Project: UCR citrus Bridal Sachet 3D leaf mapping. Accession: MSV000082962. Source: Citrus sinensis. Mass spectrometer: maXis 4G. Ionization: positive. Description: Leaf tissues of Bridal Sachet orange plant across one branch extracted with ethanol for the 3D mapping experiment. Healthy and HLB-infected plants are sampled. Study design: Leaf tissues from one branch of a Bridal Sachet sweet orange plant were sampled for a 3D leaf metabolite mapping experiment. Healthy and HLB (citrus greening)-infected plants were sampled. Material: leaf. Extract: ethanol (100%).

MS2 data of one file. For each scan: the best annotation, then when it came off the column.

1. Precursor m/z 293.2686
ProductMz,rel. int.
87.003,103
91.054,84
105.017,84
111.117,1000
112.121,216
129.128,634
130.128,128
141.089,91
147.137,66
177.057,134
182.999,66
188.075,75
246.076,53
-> The ion is C16H37O4+. Confidence 0.99. tR 1.8 min.
Peak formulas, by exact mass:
111.117: C8H15+
129.128: C8H17O+
147.137: C8H19O2+

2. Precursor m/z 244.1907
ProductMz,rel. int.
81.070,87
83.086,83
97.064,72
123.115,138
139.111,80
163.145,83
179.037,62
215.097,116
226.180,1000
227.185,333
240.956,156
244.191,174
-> Likely formula C13H25NO3 ([M+H]+, ion C13H26NO3+). Confidence 0.93. tR 4.3 min.
Peak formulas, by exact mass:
81.070: C6H9+
83.086: C6H11+
97.064: C6H9O+
139.111: C9H15O+
226.180: C13H24NO2+
244.191: C13H26NO3+ (precursor)

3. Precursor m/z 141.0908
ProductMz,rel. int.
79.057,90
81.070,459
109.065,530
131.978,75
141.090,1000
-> The ion is C8H13O2+. Confidence 1.00. tR 4.6 min.
Peak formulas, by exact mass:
81.070: C6H9+
109.065: C7H9O+
141.090: C8H13O2+ (precursor)

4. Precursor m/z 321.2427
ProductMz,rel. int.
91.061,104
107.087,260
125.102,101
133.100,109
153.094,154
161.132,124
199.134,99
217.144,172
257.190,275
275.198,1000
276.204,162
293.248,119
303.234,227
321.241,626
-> The ion is C20H33O3+. Confidence 0.96. tR 7.5 min.
Peak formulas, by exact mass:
133.100: C10H13+
161.132: C12H17+
199.134: C11H19O3+
257.190: C18H25O+
275.198: C18H27O2+
293.248: C19H33O2+
321.241: C20H33O3+ (precursor)

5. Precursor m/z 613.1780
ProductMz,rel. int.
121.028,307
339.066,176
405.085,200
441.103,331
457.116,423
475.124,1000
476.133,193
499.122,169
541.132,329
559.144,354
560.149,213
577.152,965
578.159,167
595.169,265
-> Likely formula C27H32O16 ([M+H]+, ion C27H33O16+). Confidence 0.95. tR 1.6 min.
Peak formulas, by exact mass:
121.028: C7H5O2+
405.085: C12H21O15+
441.103: C19H21O12+
457.116: C16H25O15+
499.122: C25H23O11+
541.132: C27H25O12+
559.144: C27H27O13+
577.152: C27H29O14+
595.169: C27H31O15+
Possible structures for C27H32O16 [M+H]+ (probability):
O=C(CC(=O)c1c(O)c(C2OC(CO)C(O)C(O)C2O)c(O)c(C2OC(CO)C(O)C(O)C2O)c1O)c1ccc(O)cc1, p=0.15
O=C1CC(O)(c2ccc(O)cc2)Oc2c1c(O)c(C1OC(CO)C(O)C(O)C1O)c(O)c2C1OC(CO)C(O)C(O)C1O, p=0.10
other, p=0.75
